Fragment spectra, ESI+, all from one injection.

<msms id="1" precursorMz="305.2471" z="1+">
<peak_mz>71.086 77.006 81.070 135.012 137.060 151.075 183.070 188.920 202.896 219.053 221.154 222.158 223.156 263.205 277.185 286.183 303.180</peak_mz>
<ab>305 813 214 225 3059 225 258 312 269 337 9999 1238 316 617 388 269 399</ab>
<annotation>"" "" "" "" "C8H9O2+ (C12H24 lost)" "" "" "" "" "" "C14H21O2+ (C6H12 lost)" "" "" "" "" "" ""</annotation>
</msms>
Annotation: Composition C20H33O2+; not identified further. Confidence 0.98. It comes off at 26.0 min.

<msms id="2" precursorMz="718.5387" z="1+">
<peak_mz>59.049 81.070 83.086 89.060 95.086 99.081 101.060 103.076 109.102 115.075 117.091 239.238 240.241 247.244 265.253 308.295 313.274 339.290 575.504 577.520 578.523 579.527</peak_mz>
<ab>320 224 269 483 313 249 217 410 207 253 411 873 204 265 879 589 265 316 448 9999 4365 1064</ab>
<annotation>"" "" "" "" "" "" "" "C5H11O2+" "" "" "C6H13O2+" "C16H31O+" "" "" "C18H33O+" "C20H38NO+" "" "" "C37H67O4+ (C2H10NO4P lost)" "C37H69O4+ (C2H8NO4P lost)" "" ""</annotation>
</msms>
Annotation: Ion C39H77NO8P+, likely [M+H]+ of C39H76NO8P; structure open. Class: Glycerophospholipids. Confidence 0.95. It comes off at 26.1 min.

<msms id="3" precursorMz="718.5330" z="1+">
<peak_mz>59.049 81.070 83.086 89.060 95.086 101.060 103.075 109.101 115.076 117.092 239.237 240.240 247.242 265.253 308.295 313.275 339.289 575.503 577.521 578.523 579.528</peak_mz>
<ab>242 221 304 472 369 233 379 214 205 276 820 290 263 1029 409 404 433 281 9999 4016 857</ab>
<annotation>"" "" "" "" "" "" "" "" "" "" "C16H31O+" "" "" "C18H33O+" "C20H38NO+" "C19H37O3+" "C21H39O3+" "" "C37H69O4+ (C2H8NO4P lost)" "" ""</annotation>
</msms>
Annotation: Ion C39H77NO8P+, likely [M+H]+ of C39H76NO8P; structure open. Class: Glycerophospholipids. Confidence 0.94. It comes off at 24.6 min.

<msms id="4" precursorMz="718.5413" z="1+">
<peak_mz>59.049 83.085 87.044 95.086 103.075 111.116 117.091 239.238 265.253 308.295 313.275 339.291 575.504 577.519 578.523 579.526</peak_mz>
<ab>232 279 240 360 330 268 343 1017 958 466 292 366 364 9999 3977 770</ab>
<annotation>"" "" "" "" "" "" "" "C16H31O+" "C18H33O+" "C20H38NO+" "" "" "" "C37H69O4+ (C2H8NO4P lost)" "" ""</annotation>
</msms>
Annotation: Ion C39H77NO8P+, likely [M+H]+ of C39H76NO8P; structure open. Class: Glycerophospholipids. Confidence 0.95. It comes off at 24.5 min.

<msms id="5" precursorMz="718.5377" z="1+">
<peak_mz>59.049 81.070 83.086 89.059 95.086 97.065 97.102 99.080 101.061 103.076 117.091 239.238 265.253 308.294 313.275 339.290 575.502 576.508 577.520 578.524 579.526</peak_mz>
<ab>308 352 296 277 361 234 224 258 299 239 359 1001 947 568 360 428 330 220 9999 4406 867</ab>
<annotation>"" "" "" "" "" "" "" "" "" "" "" "C16H31O+" "C18H33O+" "C20H38NO+" "" "C21H39O3+" "" "" "C37H69O4+ (C2H8NO4P lost)" "" ""</annotation>
</msms>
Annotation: Ion C39H77NO8P+, likely [M+H]+ of C39H76NO8P; structure open. Class: Glycerophospholipids. Confidence 0.94. It comes off at 24.4 min.

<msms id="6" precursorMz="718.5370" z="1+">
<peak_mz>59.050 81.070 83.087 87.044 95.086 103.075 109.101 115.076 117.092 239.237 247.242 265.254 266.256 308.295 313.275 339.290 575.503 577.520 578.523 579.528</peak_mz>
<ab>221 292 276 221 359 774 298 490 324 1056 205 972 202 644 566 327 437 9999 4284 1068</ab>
<annotation>"" "" "" "" "" "C5H11O2+" "" "C6H11O2+" "" "C16H31O+" "" "C18H33O+" "" "C20H38NO+" "C19H37O3+" "" "" "C37H69O4+ (C2H8NO4P lost)" "" ""</annotation>
</msms>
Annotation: Ion C39H77NO8P+, likely [M+H]+ of C39H76NO8P; structure open. Class: Glycerophospholipids. Confidence 0.94. It comes off at 24.3 min.

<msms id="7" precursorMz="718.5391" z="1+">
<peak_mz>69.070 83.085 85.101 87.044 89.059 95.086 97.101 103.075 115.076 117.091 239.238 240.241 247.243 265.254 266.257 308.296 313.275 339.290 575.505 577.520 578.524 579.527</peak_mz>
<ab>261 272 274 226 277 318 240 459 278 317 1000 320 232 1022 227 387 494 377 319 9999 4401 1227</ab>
<annotation>"" "" "" "" "" "" "" "C5H11O2+" "" "" "C16H31O+" "" "" "C18H33O+" "" "" "C19H37O3+" "" "" "C37H69O4+ (C2H8NO4P lost)" "" ""</annotation>
</msms>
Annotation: Ion C39H77NO8P+, likely [M+H]+ of C39H76NO8P; structure open. Class: Glycerophospholipids. Confidence 0.94. It comes off at 24.6 min.

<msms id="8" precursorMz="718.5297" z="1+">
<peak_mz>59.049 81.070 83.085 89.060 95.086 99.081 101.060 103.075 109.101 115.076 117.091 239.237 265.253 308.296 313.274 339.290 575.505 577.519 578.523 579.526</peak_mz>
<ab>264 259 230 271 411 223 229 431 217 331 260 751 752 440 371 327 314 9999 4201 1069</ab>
<annotation>"" "" "" "" "C7H11+" "" "" "C5H11O2+" "" "" "" "C16H31O+" "C18H33O+" "C20H38NO+" "" "" "" "C37H69O4+ (C2H8NO4P lost)" "" ""</annotation>
</msms>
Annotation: Ion C39H77NO8P+, likely [M+H]+ of C39H76NO8P; structure open. Confidence 0.95. It comes off at 26.0 min.

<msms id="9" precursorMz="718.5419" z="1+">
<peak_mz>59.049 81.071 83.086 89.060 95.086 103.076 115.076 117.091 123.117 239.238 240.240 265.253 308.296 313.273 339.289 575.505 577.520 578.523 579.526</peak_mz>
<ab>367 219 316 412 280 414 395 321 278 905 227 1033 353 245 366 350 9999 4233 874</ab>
<annotation>"" "" "" "" "" "C5H11O2+" "" "" "" "C16H31O+" "" "C18H33O+" "" "" "" "" "C37H69O4+ (C2H8NO4P lost)" "" ""</annotation>
</msms>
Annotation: Ion C39H77NO8P+, likely [M+H]+ of C39H76NO8P; structure open. Class: Glycerophospholipids. Confidence 0.94. It comes off at 24.6 min.

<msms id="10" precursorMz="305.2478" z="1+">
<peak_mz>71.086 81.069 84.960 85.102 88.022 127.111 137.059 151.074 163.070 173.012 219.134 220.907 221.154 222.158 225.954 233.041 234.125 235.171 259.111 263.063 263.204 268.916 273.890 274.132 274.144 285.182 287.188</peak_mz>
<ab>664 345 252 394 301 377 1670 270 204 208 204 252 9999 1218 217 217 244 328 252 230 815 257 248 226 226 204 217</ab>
<annotation>"C5H11+" "" "" "" "" "" "C8H9O2+ (C12H24 lost)" "" "" "" "" "" "C14H21O2+ (C6H12 lost)" "" "" "" "" "" "" "" "C17H27O2+ (C3H6 lost)" "" "" "" "" "" ""</annotation>
</msms>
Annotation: Composition C20H33O2+; not identified further. Confidence 0.98. It comes off at 26.0 min.

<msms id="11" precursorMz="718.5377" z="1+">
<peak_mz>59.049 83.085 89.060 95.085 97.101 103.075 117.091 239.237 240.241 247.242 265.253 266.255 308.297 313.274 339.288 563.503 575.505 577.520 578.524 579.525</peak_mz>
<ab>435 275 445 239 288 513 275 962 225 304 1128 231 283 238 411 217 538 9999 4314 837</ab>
<annotation>"C3H7O+" "" "" "" "" "C5H11O2+" "" "C16H31O+" "" "" "C18H33O+" "" "" "" "C21H39O3+" "" "C37H67O4+ (C2H10NO4P lost)" "C37H69O4+ (C2H8NO4P lost)" "" ""</annotation>
</msms>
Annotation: Ion C39H77NO8P+, likely [M+H]+ of C39H76NO8P; structure open. Class: Glycerophospholipids. Confidence 0.94. It comes off at 24.5 min.

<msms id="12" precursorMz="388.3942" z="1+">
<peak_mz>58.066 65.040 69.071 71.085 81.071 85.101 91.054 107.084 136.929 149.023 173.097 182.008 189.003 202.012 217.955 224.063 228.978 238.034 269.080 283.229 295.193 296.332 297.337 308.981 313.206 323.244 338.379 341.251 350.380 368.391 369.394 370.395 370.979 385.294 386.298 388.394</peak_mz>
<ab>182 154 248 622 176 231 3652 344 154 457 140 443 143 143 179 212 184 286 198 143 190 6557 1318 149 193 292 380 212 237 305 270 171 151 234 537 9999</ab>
<annotation>"" "" "" "C5H11+" "" "" "C7H7+" "C8H11+" "" "" "" "" "" "" "" "" "" "" "" "" "" "C20H42N+ (C7H8 lost)" "" "" "" "" "C23H48N+ (C4H2 lost)" "" "" "" "" "" "" "" "" "C27H50N+ precursor"</annotation>
</msms>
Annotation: Composition C27H50N+; not identified further. Class: Benzene and substituted derivatives. Confidence 0.99. It comes off at 26.8 min.

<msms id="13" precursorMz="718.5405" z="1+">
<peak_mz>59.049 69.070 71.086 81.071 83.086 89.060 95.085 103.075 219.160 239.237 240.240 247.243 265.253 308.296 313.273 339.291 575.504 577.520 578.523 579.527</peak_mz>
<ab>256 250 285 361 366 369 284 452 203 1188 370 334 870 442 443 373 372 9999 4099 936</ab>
<annotation>"" "" "" "" "" "" "" "C5H11O2+" "" "C16H31O+" "" "" "C18H33O+" "C20H38NO+" "C19H37O3+" "" "" "C37H69O4+ (C2H8NO4P lost)" "" ""</annotation>
</msms>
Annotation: Ion C39H77NO8P+, likely [M+H]+ of C39H76NO8P; structure open. Class: Glycerophospholipids. Confidence 0.94. It comes off at 24.3 min.

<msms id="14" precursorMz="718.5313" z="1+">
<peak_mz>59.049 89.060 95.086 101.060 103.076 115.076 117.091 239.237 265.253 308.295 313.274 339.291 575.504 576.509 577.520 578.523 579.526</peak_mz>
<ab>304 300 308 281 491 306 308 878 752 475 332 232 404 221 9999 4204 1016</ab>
<annotation>"" "" "" "" "C5H11O2+" "" "" "C16H31O+" "C18H33O+" "C20H38NO+" "" "" "C37H67O4+ (C2H10NO4P lost)" "" "C37H69O4+ (C2H8NO4P lost)" "" ""</annotation>
</msms>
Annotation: Ion C39H77NO8P+, likely [M+H]+ of C39H76NO8P; structure open. Class: Glycerophospholipids. Confidence 0.95. It comes off at 26.8 min.

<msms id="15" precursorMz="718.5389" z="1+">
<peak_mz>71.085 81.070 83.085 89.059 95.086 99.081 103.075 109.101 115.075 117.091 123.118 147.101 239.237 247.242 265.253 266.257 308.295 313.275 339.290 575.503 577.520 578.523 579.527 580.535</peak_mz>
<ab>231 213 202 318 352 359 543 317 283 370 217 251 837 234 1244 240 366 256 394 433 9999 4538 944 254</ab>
<annotation>"" "" "" "" "" "" "C5H11O2+" "" "" "" "" "" "C16H31O+" "" "C18H33O+" "" "" "" "" "" "C37H69O4+ (C2H8NO4P lost)" "" "" ""</annotation>
</msms>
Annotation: Ion C39H77NO8P+, likely [M+H]+ of C39H76NO8P; structure open. Class: Glycerophospholipids. Confidence 0.94. It comes off at 24.5 min.

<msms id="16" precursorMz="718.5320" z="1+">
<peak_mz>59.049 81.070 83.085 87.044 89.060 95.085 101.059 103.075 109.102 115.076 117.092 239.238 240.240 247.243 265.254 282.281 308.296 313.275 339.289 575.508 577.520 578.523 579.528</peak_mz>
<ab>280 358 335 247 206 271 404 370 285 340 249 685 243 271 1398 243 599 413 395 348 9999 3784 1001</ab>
<annotation>"" "" "" "" "" "" "C5H9O2+" "" "" "" "" "C16H31O+" "" "" "C18H33O+" "" "C20H38NO+" "C19H37O3+" "" "" "C37H69O4+ (C2H8NO4P lost)" "" ""</annotation>
</msms>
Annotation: Ion C39H77NO8P+, likely [M+H]+ of C39H76NO8P; structure open. Class: Glycerophospholipids. Confidence 0.95. It comes off at 24.2 min.

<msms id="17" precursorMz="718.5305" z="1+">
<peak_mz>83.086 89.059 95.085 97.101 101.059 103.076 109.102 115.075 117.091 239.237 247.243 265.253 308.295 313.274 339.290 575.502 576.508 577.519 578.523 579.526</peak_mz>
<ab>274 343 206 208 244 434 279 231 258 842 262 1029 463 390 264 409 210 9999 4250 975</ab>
<annotation>"" "" "" "" "" "C5H11O2+" "" "" "" "C16H31O+" "" "C18H33O+" "C20H38NO+" "" "" "" "" "C37H69O4+ (C2H8NO4P lost)" "" ""</annotation>
</msms>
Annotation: Ion C39H77NO8P+, likely [M+H]+ of C39H76NO8P; structure open. Class: Glycerophospholipids. Confidence 0.95. It comes off at 26.0 min.

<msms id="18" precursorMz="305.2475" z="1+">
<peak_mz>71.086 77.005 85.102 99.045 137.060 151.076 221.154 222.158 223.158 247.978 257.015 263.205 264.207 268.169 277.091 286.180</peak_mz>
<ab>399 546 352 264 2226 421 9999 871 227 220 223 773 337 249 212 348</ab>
<annotation>"" "" "" "" "C8H9O2+ (C12H24 lost)" "C9H11O2+ (C11H22 lost)" "C14H21O2+ (C6H12 lost)" "" "" "" "" "" "" "" "" ""</annotation>
</msms>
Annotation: Composition C20H33O2+; not identified further. Confidence 0.98. It comes off at 26.0 min.

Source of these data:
MS platform: maXis
Sample: run type: blank
Dataset: Dataset Creation from GNPS Molcular Networking - Pseudomonas, streptomycetes, and Nocardia spp.
